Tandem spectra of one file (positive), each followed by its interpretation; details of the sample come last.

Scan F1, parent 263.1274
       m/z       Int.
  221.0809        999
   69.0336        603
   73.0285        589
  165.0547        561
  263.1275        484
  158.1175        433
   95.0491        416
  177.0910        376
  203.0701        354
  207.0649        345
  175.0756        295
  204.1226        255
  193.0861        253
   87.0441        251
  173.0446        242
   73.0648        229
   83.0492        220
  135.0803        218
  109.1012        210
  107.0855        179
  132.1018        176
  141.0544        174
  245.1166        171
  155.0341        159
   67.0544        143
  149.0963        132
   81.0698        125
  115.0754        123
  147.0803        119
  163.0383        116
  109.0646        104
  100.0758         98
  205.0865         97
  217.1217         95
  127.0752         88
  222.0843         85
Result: The ion is C15H19O4+. Confidence 1.00. Observed at 1.3 min.
Peaks:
263.1275 C15H19O4+ precursor
245.1166 C15H17O3+
221.0809 C12H13O4+
217.1217 C14H17O2+
207.0649 C11H11O4+
205.0865 C12H13O3+
203.0701 C12H11O3+
193.0861 C11H13O3+
177.0910 C11H13O2+
175.0756 C11H11O2+
165.0547 C9H9O3+
163.0383 C9H7O3+
155.0341 C7H7O4+
149.0963 C10H13O+
147.0803 C10H11O+
141.0544 C7H9O3+
135.0803 C9H11O+
127.0752 C7H11O2+
115.0754 C6H11O2+
109.1012 C8H13+
109.0646 C7H9O+
107.0855 C8H11+
95.0491 C6H7O+
87.0441 C4H7O2+
83.0492 C5H7O+
81.0698 C6H9+
73.0648 C4H9O+
73.0285 C3H5O2+
69.0336 C4H5O+
67.0544 C5H7+

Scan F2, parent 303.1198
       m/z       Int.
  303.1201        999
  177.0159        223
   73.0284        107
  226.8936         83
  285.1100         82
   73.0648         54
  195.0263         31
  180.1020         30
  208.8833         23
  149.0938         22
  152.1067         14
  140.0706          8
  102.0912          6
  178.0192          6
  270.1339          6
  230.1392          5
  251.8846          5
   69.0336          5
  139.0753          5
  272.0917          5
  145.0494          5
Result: Ion C15H20NaO5+, likely [M+Na]+ of C15H20O5; structure open. Confidence 0.95. Observed at 1.4 min.
Peaks:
303.1201 C15H20NaO5+ precursor
285.1100 C15H18NaO4+
195.0263 C7H8NaO5+
177.0159 C7H6NaO4+
149.0938 C8H14NaO+
73.0648 C4H9O+
73.0284 C3H5O2+

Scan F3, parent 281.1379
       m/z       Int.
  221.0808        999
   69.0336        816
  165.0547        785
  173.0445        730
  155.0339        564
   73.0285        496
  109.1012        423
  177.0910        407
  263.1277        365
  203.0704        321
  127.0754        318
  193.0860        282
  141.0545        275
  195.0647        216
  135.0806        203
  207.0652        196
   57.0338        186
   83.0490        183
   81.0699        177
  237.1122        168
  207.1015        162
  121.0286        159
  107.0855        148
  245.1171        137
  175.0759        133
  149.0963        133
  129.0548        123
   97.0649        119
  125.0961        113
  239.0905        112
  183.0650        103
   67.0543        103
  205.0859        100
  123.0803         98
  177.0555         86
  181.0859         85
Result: Ion C15H21O5+, likely [M+H]+ of C15H20O5; structure open. Confidence 0.97. Observed at 1.4 min.
Peaks:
263.1277 C15H19O4+
245.1171 C15H17O3+
239.0905 C12H15O5+
237.1122 C13H17O4+
221.0808 C12H13O4+
207.1015 C12H15O3+
207.0652 C11H11O4+
205.0859 C12H13O3+
203.0704 C12H11O3+
195.0647 C10H11O4+
193.0860 C11H13O3+
183.0650 C9H11O4+
181.0859 C10H13O3+
177.0910 C11H13O2+
177.0555 C10H9O3+
175.0759 C11H11O2+
173.0445 C7H9O5+
165.0547 C9H9O3+
155.0339 C7H7O4+
149.0963 C10H13O+
141.0545 C7H9O3+
135.0806 C9H11O+
129.0548 C6H9O3+
127.0754 C7H11O2+
125.0961 C8H13O+
123.0803 C8H11O+
121.0286 C7H5O2+
109.1012 C8H13+
107.0855 C8H11+
97.0649 C6H9O+
83.0490 C5H7O+
81.0699 C6H9+
73.0285 C3H5O2+
69.0336 C4H5O+
67.0543 C5H7+
57.0338 C3H5O+
Ranked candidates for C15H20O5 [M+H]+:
7% CCC=CC=CC1(C)OC(=O)C(C(=O)CC(C)O)=C1O (in silico)
4% CCC=CC=CC1(C)OC(CC(C)O)=C(C(=O)O)C1=O (in silico)
89% not listed

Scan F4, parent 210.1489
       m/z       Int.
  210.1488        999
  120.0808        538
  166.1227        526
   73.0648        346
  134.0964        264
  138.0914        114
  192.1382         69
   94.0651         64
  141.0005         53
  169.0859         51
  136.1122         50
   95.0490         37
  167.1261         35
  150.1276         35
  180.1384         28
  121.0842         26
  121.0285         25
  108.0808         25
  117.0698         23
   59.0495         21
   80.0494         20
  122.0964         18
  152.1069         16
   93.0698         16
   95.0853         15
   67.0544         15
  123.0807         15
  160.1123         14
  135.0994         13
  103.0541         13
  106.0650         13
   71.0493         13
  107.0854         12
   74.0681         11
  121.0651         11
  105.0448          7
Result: The ion is C12H20NO2+. Confidence 0.99. Observed at 1.7 min.
Peaks:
210.1488 C12H20NO2+ precursor
192.1382 C12H18NO+
180.1384 C11H18NO+
166.1227 C10H16NO+
150.1276 C10H16N+
138.0914 C8H12NO+
136.1122 C9H14N+
134.0964 C9H12N+
120.0808 C8H10N+
117.0698 C9H9+
108.0808 C7H10N+
95.0490 C6H7O+
94.0651 C6H8N+
73.0648 C4H9O+

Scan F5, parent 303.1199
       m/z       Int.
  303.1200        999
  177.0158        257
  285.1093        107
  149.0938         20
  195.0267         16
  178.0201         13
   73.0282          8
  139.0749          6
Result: Ion C15H20NaO5+, likely [M+Na]+ of C15H20O5; structure open. Confidence 0.98. Observed at 1.8 min.
Peaks:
303.1200 C15H20NaO5+ precursor
285.1093 C15H18NaO4+
195.0267 C7H8NaO5+
177.0158 C7H6NaO4+
149.0938 C8H14NaO+

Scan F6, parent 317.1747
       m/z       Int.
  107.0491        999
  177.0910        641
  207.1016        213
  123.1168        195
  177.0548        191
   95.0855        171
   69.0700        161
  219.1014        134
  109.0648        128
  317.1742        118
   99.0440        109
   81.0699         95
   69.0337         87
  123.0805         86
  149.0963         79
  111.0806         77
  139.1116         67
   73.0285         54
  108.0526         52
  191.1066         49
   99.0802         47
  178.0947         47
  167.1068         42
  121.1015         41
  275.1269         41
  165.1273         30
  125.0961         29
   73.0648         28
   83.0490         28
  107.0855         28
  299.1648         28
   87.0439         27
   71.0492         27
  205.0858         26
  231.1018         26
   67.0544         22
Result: Best ion formula, uncertain: C19H25O4+. Confidence 0.90. Observed at 2.2 min.
Peaks:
317.1742 C19H25O4+ precursor
275.1269 C16H19O4+
219.1014 C13H15O3+
207.1016 C12H15O3+
191.1066 C12H15O2+
177.0910 C11H13O2+
177.0548 C10H9O3+
167.1068 C10H15O2+
149.0963 C10H13O+
139.1116 C9H15O+
123.1168 C9H15+
123.0805 C8H11O+
121.1015 C9H13+
111.0806 C7H11O+
109.0648 C7H9O+
107.0491 C7H7O+
99.0802 C6H11O+
99.0440 C5H7O2+
95.0855 C7H11+
81.0699 C6H9+
73.0285 C3H5O2+
69.0700 C5H9+
69.0337 C4H5O+

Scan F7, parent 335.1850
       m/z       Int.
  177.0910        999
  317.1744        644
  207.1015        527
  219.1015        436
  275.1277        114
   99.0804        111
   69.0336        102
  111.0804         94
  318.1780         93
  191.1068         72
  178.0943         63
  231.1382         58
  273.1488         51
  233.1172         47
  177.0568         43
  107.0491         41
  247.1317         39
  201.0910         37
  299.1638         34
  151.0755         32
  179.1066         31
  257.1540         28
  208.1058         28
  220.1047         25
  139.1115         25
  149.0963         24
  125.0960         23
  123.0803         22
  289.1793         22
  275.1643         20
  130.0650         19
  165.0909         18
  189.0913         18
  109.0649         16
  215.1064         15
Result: The ion is C19H27O5+. Confidence 1.00. Observed at 2.3 min.
Peaks:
317.1744 C19H25O4+
275.1277 C16H19O4+
273.1488 C17H21O3+
233.1172 C14H17O3+
231.1382 C15H19O2+
219.1015 C13H15O3+
207.1015 C12H15O3+
191.1068 C12H15O2+
177.0910 C11H13O2+
111.0804 C7H11O+
107.0491 C7H7O+
99.0804 C6H11O+
69.0336 C4H5O+

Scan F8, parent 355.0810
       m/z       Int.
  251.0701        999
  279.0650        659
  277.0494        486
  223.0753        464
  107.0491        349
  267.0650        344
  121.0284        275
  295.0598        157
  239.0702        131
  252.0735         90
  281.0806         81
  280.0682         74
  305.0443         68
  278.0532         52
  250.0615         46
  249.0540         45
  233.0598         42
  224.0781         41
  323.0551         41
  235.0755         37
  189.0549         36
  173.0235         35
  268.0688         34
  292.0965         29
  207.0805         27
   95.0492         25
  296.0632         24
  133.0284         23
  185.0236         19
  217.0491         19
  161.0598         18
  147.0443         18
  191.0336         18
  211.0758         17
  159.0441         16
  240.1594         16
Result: Ion C19H15O7+, likely [M+H]+ of C19H14O7; structure open. Confidence 0.95. Observed at 2.3 min.
Peaks:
323.0551 C18H11O6+
295.0598 C17H11O5+
281.0806 C17H13O4+
279.0650 C17H11O4+
277.0494 C17H9O4+
267.0650 C16H11O4+
251.0701 C16H11O3+
249.0540 C16H9O3+
239.0702 C15H11O3+
233.0598 C16H9O2+
223.0753 C15H11O2+
121.0284 C7H5O2+
107.0491 C7H7O+

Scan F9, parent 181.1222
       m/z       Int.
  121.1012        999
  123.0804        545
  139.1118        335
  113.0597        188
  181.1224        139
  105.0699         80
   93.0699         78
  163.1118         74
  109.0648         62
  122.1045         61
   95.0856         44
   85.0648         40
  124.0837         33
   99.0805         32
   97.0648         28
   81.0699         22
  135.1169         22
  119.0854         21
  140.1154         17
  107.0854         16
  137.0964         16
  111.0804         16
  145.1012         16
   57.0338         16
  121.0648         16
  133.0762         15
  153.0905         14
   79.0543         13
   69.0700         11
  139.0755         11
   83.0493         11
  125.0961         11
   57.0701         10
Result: The ion is C11H17O2+. Confidence 1.00. Observed at 2.4 min.
Peaks:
181.1224 C11H17O2+ precursor
163.1118 C11H15O+
139.1118 C9H15O+
123.0804 C8H11O+
121.1012 C9H13+
113.0597 C6H9O2+
109.0648 C7H9O+
105.0699 C8H9+
95.0856 C7H11+
93.0699 C7H9+
85.0648 C5H9O+

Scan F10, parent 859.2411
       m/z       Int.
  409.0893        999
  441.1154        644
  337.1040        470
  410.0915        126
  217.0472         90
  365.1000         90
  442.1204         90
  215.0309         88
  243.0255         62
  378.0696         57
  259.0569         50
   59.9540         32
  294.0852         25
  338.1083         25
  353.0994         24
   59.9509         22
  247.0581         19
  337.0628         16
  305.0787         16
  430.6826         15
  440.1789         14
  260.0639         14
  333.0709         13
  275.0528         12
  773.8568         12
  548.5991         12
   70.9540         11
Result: The ion is C42H44NaO18+. Confidence 0.94. Observed at 2.5 min.
Peaks:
441.1154 C21H22NaO9+
409.0893 C20H18NaO8+
365.1000 C19H18NaO6+
337.1040 C18H18NaO5+
259.0569 C12H12NaO5+
243.0255 C11H8NaO5+
217.0472 C10H10NaO4+
215.0309 C10H8NaO4+

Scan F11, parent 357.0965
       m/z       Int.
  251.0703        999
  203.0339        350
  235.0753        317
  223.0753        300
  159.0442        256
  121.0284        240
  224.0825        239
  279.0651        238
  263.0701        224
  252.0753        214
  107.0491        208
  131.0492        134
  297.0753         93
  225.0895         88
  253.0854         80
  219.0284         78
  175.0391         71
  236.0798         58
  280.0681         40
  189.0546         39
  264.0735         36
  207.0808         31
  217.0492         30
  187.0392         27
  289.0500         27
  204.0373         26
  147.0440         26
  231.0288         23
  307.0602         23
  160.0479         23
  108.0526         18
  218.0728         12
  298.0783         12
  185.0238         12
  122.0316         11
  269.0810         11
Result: Neutral formula C19H16O7 ([M+H]+); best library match Butyrolactone II, SMILES COC(=O)C1(Cc2ccc(O)cc2)OC(=O)C(O)=C1c1ccc(O)cc1. Class: Lipids and lipid-like molecules > Fatty Acyls. Observed at 2.5 min.
Peaks:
279.0651 C17H11O4+
263.0701 C17H11O3+
251.0703 C16H11O3+
235.0753 C16H11O2+
224.0825 C15H12O2+•
223.0753 C15H11O2+
219.0284 C11H7O5+
207.0808 C15H11O+
203.0339 C11H7O4+
189.0546 C11H9O3+
187.0392 C11H7O3+
175.0391 C10H7O3+
159.0442 C10H7O2+
147.0440 C9H7O2+
131.0492 C9H7O+
121.0284 C7H5O2+
107.0491 C7H7O+

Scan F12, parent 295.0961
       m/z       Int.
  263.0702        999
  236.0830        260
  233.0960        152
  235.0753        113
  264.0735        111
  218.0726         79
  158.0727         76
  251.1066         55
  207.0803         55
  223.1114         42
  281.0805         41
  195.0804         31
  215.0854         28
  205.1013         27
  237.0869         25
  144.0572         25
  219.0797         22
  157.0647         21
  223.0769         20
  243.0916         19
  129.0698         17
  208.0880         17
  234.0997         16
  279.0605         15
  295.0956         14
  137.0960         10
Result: Ion C18H15O4+, likely [M+H]+ of C18H14O4; structure open. Confidence 0.98. Observed at 2.6 min.
Peaks:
295.0956 C18H15O4+ precursor
281.0805 C17H13O4+
263.0702 C17H11O3+
251.1066 C17H15O2+
236.0830 C16H12O2+•
235.0753 C16H11O2+
233.0960 C17H13O+
223.1114 C16H15O+
207.0803 C15H11O+

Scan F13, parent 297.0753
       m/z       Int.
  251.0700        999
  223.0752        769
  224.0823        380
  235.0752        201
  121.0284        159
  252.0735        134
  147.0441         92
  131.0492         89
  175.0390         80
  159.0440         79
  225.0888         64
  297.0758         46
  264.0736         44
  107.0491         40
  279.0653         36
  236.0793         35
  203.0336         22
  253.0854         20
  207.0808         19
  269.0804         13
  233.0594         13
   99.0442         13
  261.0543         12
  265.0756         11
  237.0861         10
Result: Best ion formula, uncertain: C17H13O5+. Confidence 0.80. Observed at 2.6 min.
Peaks:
297.0758 C17H13O5+ precursor
251.0700 C16H11O3+
235.0752 C16H11O2+
224.0823 C15H12O2+•
223.0752 C15H11O2+
175.0390 C10H7O3+
159.0440 C10H7O2+
147.0441 C9H7O2+
131.0492 C9H7O+
121.0284 C7H5O2+
107.0491 C7H7O+

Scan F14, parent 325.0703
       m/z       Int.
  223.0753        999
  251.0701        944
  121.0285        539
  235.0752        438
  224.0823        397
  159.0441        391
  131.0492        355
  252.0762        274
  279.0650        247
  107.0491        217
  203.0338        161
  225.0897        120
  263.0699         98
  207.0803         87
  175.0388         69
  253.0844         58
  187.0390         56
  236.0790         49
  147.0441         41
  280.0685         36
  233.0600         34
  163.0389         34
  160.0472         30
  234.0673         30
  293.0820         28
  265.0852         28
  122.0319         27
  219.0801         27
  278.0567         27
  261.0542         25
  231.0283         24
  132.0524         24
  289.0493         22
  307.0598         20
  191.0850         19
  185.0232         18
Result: Ion C18H13O6+, likely [M+H]+ of C18H12O6; structure open. Confidence 0.90. Observed at 2.6 min.
Peaks:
279.0650 C17H11O4+
263.0699 C17H11O3+
251.0701 C16H11O3+
235.0752 C16H11O2+
224.0823 C15H12O2+•
223.0753 C15H11O2+
207.0803 C15H11O+
203.0338 C11H7O4+
187.0390 C11H7O3+
175.0388 C10H7O3+
159.0441 C10H7O2+
147.0441 C9H7O2+
131.0492 C9H7O+
121.0285 C7H5O2+
107.0491 C7H7O+

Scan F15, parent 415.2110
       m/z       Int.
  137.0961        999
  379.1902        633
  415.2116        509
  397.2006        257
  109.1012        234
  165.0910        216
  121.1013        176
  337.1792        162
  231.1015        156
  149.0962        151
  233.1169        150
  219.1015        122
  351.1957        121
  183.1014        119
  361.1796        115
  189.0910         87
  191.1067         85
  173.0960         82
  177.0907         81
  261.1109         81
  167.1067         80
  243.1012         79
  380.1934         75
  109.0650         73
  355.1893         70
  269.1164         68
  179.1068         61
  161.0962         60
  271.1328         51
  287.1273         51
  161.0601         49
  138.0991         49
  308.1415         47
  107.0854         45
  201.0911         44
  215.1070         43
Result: The ion is C24H31O6+. Confidence 1.00. Observed at 2.6 min.
Peaks:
415.2116 C24H31O6+ precursor
397.2006 C24H29O5+
379.1902 C24H27O4+
361.1796 C24H25O3+
355.1893 C22H27O4+
351.1957 C23H27O3+
337.1792 C22H25O3+
287.1273 C17H19O4+
271.1328 C17H19O3+
269.1164 C17H17O3+
261.1109 C15H17O4+
243.1012 C15H15O3+
233.1169 C14H17O3+
231.1015 C14H15O3+
219.1015 C13H15O3+
215.1070 C14H15O2+
201.0911 C13H13O2+
191.1067 C12H15O2+
189.0910 C12H13O2+
183.1014 C10H15O3+
179.1068 C11H15O2+
177.0907 C11H13O2+
173.0960 C12H13O+
167.1067 C10H15O2+
165.0910 C10H13O2+
161.0962 C11H13O+
161.0601 C10H9O2+
149.0962 C10H13O+
137.0961 C9H13O+
121.1013 C9H13+
109.1012 C8H13+
109.0650 C7H9O+
107.0854 C8H11+

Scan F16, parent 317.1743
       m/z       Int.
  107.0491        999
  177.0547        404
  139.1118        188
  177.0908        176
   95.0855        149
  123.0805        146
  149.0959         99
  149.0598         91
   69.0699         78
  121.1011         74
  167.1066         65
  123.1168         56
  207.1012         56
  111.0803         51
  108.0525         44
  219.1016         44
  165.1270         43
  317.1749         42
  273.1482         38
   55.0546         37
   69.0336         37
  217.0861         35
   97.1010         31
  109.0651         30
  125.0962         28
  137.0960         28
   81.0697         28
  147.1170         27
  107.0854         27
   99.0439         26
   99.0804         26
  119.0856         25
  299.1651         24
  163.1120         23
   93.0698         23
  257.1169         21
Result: Ion C19H25O4+, likely [M+H]+ of C19H24O4; structure open. Confidence 0.72. Observed at 2.7 min.
Peaks:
317.1749 C19H25O4+ precursor
219.1016 C13H15O3+
207.1012 C12H15O3+
177.0908 C11H13O2+
177.0547 C10H9O3+
167.1066 C10H15O2+
165.1270 C11H17O+
149.0959 C10H13O+
149.0598 C9H9O2+
139.1118 C9H15O+
123.1168 C9H15+
123.0805 C8H11O+
121.1011 C9H13+
111.0803 C7H11O+
107.0491 C7H7O+
95.0855 C7H11+
69.0699 C5H9+

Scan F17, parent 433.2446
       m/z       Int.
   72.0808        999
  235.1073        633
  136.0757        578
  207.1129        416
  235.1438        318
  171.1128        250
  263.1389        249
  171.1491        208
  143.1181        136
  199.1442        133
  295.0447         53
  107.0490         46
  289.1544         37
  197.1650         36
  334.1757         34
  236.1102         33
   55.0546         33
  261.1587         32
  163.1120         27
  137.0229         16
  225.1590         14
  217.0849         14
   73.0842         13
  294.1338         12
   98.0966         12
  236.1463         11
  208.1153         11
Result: Ion C22H33N4O5+, likely [M+H]+ of C22H32N4O5; structure open. Class: Carboxylic acids and derivatives. Confidence 0.96. Observed at 2.7 min.
Peaks:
263.1389 C14H19N2O3+
235.1438 C13H19N2O2+
235.1073 C12H15N2O3+
207.1129 C11H15N2O2+
199.1442 C10H19N2O2+
171.1491 C9H19N2O+
171.1128 C8H15N2O2+
143.1181 C7H15N2O+
136.0757 C8H10NO+
107.0490 C7H7O+
72.0808 C4H10N+
Ranked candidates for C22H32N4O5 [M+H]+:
9% CC1NC(=O)C(Cc2ccc(O)cc2)NC(=O)C(C(C)C)NC(=O)C(C(C)C)NC1=O (in silico)
8% CC1NC(=O)C(C(C)C)NC(=O)C(C(C)C)NC(=O)C(Cc2ccc(O)cc2)NC1=O (in silico)
83% not listed

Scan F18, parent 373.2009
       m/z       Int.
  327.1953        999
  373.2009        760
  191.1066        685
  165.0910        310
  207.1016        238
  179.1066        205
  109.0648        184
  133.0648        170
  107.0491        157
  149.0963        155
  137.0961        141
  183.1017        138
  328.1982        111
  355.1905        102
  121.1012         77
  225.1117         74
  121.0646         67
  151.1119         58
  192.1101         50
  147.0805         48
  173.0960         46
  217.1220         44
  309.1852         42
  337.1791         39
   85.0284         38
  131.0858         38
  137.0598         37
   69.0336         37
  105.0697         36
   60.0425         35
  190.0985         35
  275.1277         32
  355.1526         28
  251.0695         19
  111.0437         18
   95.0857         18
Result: The ion is C22H29O5+. Confidence 1.00. Observed at 2.7 min.
Peaks:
373.2009 C22H29O5+ precursor
355.1905 C22H27O4+
327.1953 C21H27O3+
309.1852 C21H25O2+
225.1117 C12H17O4+
217.1220 C14H17O2+
207.1016 C12H15O3+
191.1066 C12H15O2+
183.1017 C10H15O3+
179.1066 C11H15O2+
173.0960 C12H13O+
165.0910 C10H13O2+
151.1119 C10H15O+
149.0963 C10H13O+
147.0805 C10H11O+
137.0961 C9H13O+
133.0648 C9H9O+
121.1012 C9H13+
121.0646 C8H9O+
109.0648 C7H9O+
107.0491 C7H7O+

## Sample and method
Organism or sample type: Aspergillus sp.
Instrument: LTQ Orbitrap XL
Strain: MEXU 27854
Genome: JAGMTT000000000
Project: Acapulco Bay Aspergillus sp ACA9 for publication
MassIVE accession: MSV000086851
